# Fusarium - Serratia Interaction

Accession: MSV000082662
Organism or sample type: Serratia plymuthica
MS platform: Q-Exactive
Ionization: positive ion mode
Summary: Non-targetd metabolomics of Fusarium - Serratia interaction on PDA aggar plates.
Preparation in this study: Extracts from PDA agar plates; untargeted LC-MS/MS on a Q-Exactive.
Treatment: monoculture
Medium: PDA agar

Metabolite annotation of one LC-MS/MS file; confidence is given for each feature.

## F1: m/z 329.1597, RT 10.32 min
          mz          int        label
     83.0493           12     C5H7O+
    111.0441           67    C6H7O2+
    127.0754            7   C7H11O2+
    129.0546          100    C6H9O3+
    197.0810            7  C10H13O4+
    239.0914            6  C12H15O5+
    257.1015           12  C12H17O6+
Assignment: Tentative composition C16H25O7+. Estimated probability 0.50.

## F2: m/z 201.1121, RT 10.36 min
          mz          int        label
     81.0701            3
     83.0494           33     C5H7O+
     87.0442           11    C4H7O2+
    101.0599           47    C5H9O2+
    111.0442           82    C6H7O2+
    129.0547           90    C6H9O3+
    131.9745           11
    141.0911          100   C8H13O2+
    149.9851            4
    159.9703            4
    177.9802            4
    183.1020            9  C10H15O3+
    201.1118           20 C10H17O4+ (precursor)
Assignment: Composition C10H17O4+; not identified further. Estimated probability 0.99.

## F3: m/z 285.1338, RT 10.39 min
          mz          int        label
     81.0702           13      C6H9+
     83.0494           18     C5H7O+
     85.0649           10     C5H9O+
     99.0443           11    C5H7O2+
    101.0599            8    C5H9O2+
    111.0441           74    C6H7O2+
    115.0391           46    C5H7O3+
    123.0805           27    C8H11O+
    127.0391           12    C6H7O3+
    137.0964            8    C9H13O+
    143.0704           88   C7H11O3+
    147.0803           13   C10H11O+
    151.0755           19   C9H11O2+
    165.0911           21  C10H13O2+
    170.0448           13
    171.0485           13
    175.0757           13  C11H11O2+
    179.0709           11  C10H11O3+
    193.0861           61  C11H13O3+
    207.1018           37  C12H15O3+
    211.0965           18  C11H15O4+
    221.0808           13  C12H13O4+
    225.1125          100  C12H17O4+
    235.0967           14  C13H15O4+
    239.1110           10
    253.1076            9  C13H17O5+
    267.1232           20  C14H19O5+
    285.1330            8 C14H21O6+ (precursor)
Assignment: Composition C14H21O6+; not identified further. Estimated probability 0.99.

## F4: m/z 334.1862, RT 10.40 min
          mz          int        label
    111.0442           56    C6H7O2+
    143.0704          100   C7H11O3+
    225.1122           12  C12H17O4+
    271.1171           21  C13H19O6+
    285.1336           11  C14H21O6+
Assignment: Composition C15H28NO7+; not identified further. Estimated probability 0.98.

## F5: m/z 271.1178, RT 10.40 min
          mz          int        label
     83.0494           16     C5H7O+
    101.0599           12    C5H9O2+
    111.0442          100    C6H7O2+
    143.0704           97   C7H11O3+
Assignment: Tentative composition C13H19O6+. Estimated probability 0.68.

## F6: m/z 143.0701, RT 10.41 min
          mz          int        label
     79.0181          100     C5H3O+
     83.0493           14     C5H7O+
     88.0233           39
    101.0600            4
    111.0442           16    C6H7O2+
    120.0235            3
    143.0703            3 C7H11O3+ (precursor)
Assignment: Composition C7H11O3+; not identified further. Estimated probability 0.98.
Ranked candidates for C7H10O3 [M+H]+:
Glycidyl methacrylate, C=C(C)C(=O)OCC1CO1 (0.10)
Diallyl carbonate, C=CCOC(=O)OCC=C (0.04)
something else (0.86)

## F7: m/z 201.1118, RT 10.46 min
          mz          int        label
     83.0495           34     C5H7O+
     95.0856            3
    101.0598           42    C5H9O2+
    111.0442           78    C6H7O2+
    129.0547           91    C6H9O3+
    131.9744           11
    141.0910          100   C8H13O2+
    159.9694            4
    183.1014            7  C10H15O3+
    201.1113           15 C10H17O4+ (precursor)
Assignment: Composition C10H17O4+; not identified further. Estimated probability 0.99.

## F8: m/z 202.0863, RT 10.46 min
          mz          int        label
     84.0446            1    C4H6NO+
    130.0500            1
    130.0652            5     C9H8N+
    142.0650            4    C10H8N+
    142.0943            4
    143.0737           11   C10H9N+•
    156.0811            9   C11H10N+
    160.0758           13  C10H10NO+
    184.0753            2  C12H10NO+
    202.0863          100 C12H12NO2+ (precursor)
Assignment: Likely formula C12H11NO2 ([M+H]+, ion C12H12NO2+). Estimated probability 0.78.

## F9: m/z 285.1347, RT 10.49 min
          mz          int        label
     81.0698            6      C6H9+
     83.0493           24     C5H7O+
     95.0857            6     C7H11+
     99.0443            7    C5H7O2+
    111.0440           84    C6H7O2+
    115.0391           40    C5H7O3+
    123.0804           23    C8H11O+
    127.0388            7    C6H7O3+
    133.0646            6     C9H9O+
    137.0600            6    C8H9O2+
    137.0957            6    C9H13O+
    143.0701           73   C7H11O3+
    147.0801           18   C10H11O+
    151.0754           23   C9H11O2+
    153.0918            8   C9H13O2+
    165.0912           29  C10H13O2+
    175.0754           14  C11H11O2+
    179.0702            6  C10H11O3+
    183.0478            6
    193.0859           65  C11H13O3+
    207.1017           42  C12H15O3+
    211.0964           17  C11H15O4+
    221.0809           13  C12H13O4+
    225.1125          100  C12H17O4+
    239.1109           49
    253.1069            7  C13H17O5+
    267.1219           15  C14H19O5+
    285.1327            6 C14H21O6+ (precursor)
Assignment: Composition C14H21O6+; not identified further. Estimated probability 0.99.

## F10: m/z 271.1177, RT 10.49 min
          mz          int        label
     83.0494           17     C5H7O+
     99.0442            4    C5H7O2+
    101.0597           11    C5H9O2+
    111.0442          100    C6H7O2+
    129.0547            7    C6H9O3+
    143.0704           98   C7H11O3+
Assignment: Tentative composition C13H19O6+. Estimated probability 0.68.

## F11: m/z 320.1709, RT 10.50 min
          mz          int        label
     83.0493            4     C5H7O+
    101.0598            4
    111.0441           59    C6H7O2+
    143.0703          100   C7H11O3+
    271.1178           13  C13H19O6+
Assignment: Composition C14H26NO7+; not identified further. Estimated probability 1.00.

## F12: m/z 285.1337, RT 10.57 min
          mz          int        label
     81.0702           14      C6H9+
     83.0495           19     C5H7O+
     85.0649            7     C5H9O+
     87.0441            7    C4H7O2+
     95.0127            5    C5H3O2+
     95.0854            7     C7H11+
     99.0439            9    C5H7O2+
    101.0595            6    C5H9O2+
    109.0649            5     C7H9O+
    111.0441           72    C6H7O2+
    115.0389           63    C5H7O3+
    123.0805           32    C8H11O+
    127.0391           21    C6H7O3+
    143.0703           99   C7H11O3+
    147.0805           18   C10H11O+
    151.0755           17   C9H11O2+
    165.0909           25  C10H13O2+
    175.0758           15  C11H11O2+
    179.0708            6  C10H11O3+
    193.0859           64  C11H13O3+
    207.1020           31  C12H15O3+
    211.0964           17  C11H15O4+
    221.0818            8  C12H13O4+
    225.1124          100  C12H17O4+
    235.0976            7  C13H15O4+
    253.1066            8  C13H17O5+
    267.1226           17  C14H19O5+
    285.1316            6 C14H21O6+ (precursor)
Assignment: Composition C14H21O6+; not identified further. Estimated probability 0.99.

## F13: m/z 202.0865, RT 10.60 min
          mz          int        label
     84.0448            1    C4H6NO+
    111.0439            1    C6H7O2+
    112.0476            1
    130.0654            6     C9H8N+
    142.0651            6    C10H8N+
    142.0948            3
    143.0731           13   C10H9N+•
    150.0907            1
    156.0809           11   C11H10N+
    157.0880            1
    160.0757            9  C10H10NO+
    184.0762            1  C12H10NO+
    202.0863          100 C12H12NO2+ (precursor)
Assignment: Likely formula C12H11NO2 ([M+H]+, ion C12H12NO2+). Estimated probability 0.78.

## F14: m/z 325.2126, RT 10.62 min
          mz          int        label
    128.1071           50   C7H14NO+
    169.0969            6 C8H13N2O2+
    197.0924            8 C9H13N2O3+
    225.1600            5 C12H21N2O2+
    253.1548          100 C13H21N2O3+
    325.2125           24 C17H29N2O4+ (precursor)
Assignment: Composition C17H29N2O4+; not identified further. Estimated probability 0.98.

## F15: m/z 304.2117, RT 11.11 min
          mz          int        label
     83.0855            5
     88.0396            8   C3H6NO2+
     95.0857            5
    102.0550          100   C4H8NO2+
    116.0710           59  C5H10NO2+
    134.0811           79  C5H12NO3+
    135.1163            7
    153.1273            6   C10H17O+
    158.0820            7  C7H12NO3+
    254.1752            6 C14H24NO3+
    258.1134            6
    268.1902           25 C15H26NO3+
    286.2013           68 C15H28NO4+
Assignment: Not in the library, but it fragments like 3-hydroxypentanoyl homoserine (CCC(O)CC(=O)NC(CCO)C(=O)O) offset by +84.0939 = +C6H12. That gives C15H29NO5 ([M+H]+). The link is tentative.

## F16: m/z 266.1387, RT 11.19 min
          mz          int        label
     85.0650           27     C5H9O+
     91.0543           42      C7H7+
     95.0491           10     C6H7O+
    113.0597          100    C6H9O2+
    131.0703           23   C6H11O3+
    249.1122           97  C14H17O4+
    266.1407            5 C14H20NO4+ (precursor)
Assignment: Likely formula C14H16O4 ([M+NH4]+, ion C14H20NO4+). Estimated probability 0.93.

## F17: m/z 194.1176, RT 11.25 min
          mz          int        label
     82.0654            2     C5H8N+
     94.0654            2     C6H8N+
    107.0494            3     C7H7O+
    135.0441           38    C8H7O2+
    138.0551           14   C7H8NO2+
    148.1122            3   C10H14N+
    194.1177          100 C11H16NO2+ (precursor)
Assignment: Composition C11H16NO2+; not identified further. May be an in-source fragment. Estimated probability 0.99.

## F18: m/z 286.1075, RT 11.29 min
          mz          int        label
     97.0285           50    C5H5O2+
    130.0654           16     C9H8N+
    180.0810            4   C13H10N+
    182.0966           58   C13H12N+
    189.0785           25 C11H11NO2+•
    198.0922            4  C13H12NO+
    208.0753           10  C14H10NO+
    224.1076           11  C15H14NO+
    226.0867          100 C14H12NO2+
    240.1013            9 C15H14NO2+
    268.0966           10 C16H14NO3+
    286.1071           16 C16H16NO4+ (precursor)
Assignment: Likely formula C16H15NO4 ([M+H]+, ion C16H16NO4+). Estimated probability 0.91.

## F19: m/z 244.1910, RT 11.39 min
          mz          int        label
     81.0701            7      C6H9+
     83.0857            7     C6H11+
     93.0700            5      C7H9+
     95.0856            9     C7H11+
     97.1013            5     C7H13+
    107.0857            7     C8H11+
    121.1011            4     C9H13+
    124.1122            3
    163.1482           16    C12H19+
    173.1324            4    C13H17+
    180.1748           29   C12H22N+
    181.1587            6   C12H21O+
    198.1853            6  C12H24NO+
    208.1697            6  C13H22NO+
    226.1805          100 C13H24NO2+
Assignment: Likely formula C13H25NO3 ([M+H]+, ion C13H26NO3+). Likely class: Fatty Acyls. Estimated probability 0.99.
Ranked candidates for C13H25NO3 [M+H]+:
13-amino-13-oxotridecanoic acid, NC(=O)CCCCCCCCCCCC(=O)O (in silico) (0.21)
something else (0.79)

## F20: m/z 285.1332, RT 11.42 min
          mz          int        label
     80.9483            5
     81.0702           16      C6H9+
     83.0494           18     C5H7O+
     85.0651           16     C5H9O+
     87.0442            5    C4H7O2+
     97.0651            6     C6H9O+
     99.0440            8    C5H7O2+
    101.0599           14    C5H9O2+
    111.0443           74    C6H7O2+
    115.0392           44    C5H7O3+
    123.0808           28    C8H11O+
    125.0598            6    C7H9O2+
    127.0389           15    C6H7O3+
    143.0704           80   C7H11O3+
    147.0805            7   C10H11O+
    151.0754           20   C9H11O2+
    153.0911           15   C9H13O2+
    165.0914           13  C10H13O2+
    175.0757           17  C11H11O2+
    193.0863           45  C11H13O3+
    207.1021           40  C12H15O3+
    211.0968           16  C11H15O4+
    213.1125           14  C11H17O4+
    221.0806           18  C12H13O4+
    225.1125          100  C12H17O4+
    235.0963           14  C13H15O4+
    267.1240           12  C14H19O5+
    285.1306           15 C14H21O6+ (precursor)
Assignment: Composition C14H21O6+; not identified further. Estimated probability 0.99.

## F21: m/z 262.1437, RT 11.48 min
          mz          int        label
     90.9767            8
    115.0753            4   C6H11O2+
    130.0652          100     C9H8N+
    172.0759           16  C11H10NO+
    190.0863           17 C11H12NO2+
Assignment: Composition C15H20NO3+; not identified further. Estimated probability 0.95.

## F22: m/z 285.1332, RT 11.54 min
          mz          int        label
     81.0701            9      C6H9+
     83.0494           22     C5H7O+
     85.0650           12     C5H9O+
     95.0856           10     C7H11+
     99.0442            8    C5H7O2+
    101.0598            9    C5H9O2+
    111.0441           98    C6H7O2+
    115.0390           35    C5H7O3+
    123.0805           16    C8H11O+
    133.0648            8     C9H9O+
    137.0962           11    C9H13O+
    143.0704           92   C7H11O3+
    147.0806           19   C10H11O+
    151.0755           23   C9H11O2+
    153.0913           14   C9H13O2+
    161.0599            8
    165.0913           36  C10H13O2+
    175.0755           14  C11H11O2+
    179.0706           16  C10H11O3+
    193.0860           83  C11H13O3+
    207.1018           48  C12H15O3+
    211.0966           24  C11H15O4+
    221.0810           22  C12H13O4+
    225.1125          100  C12H17O4+
    235.0965           15  C13H15O4+
    253.1074           12  C13H17O5+
    267.1227           33  C14H19O5+
    285.1329           10 C14H21O6+ (precursor)
Assignment: Composition C14H21O6+; not identified further. Estimated probability 0.99.
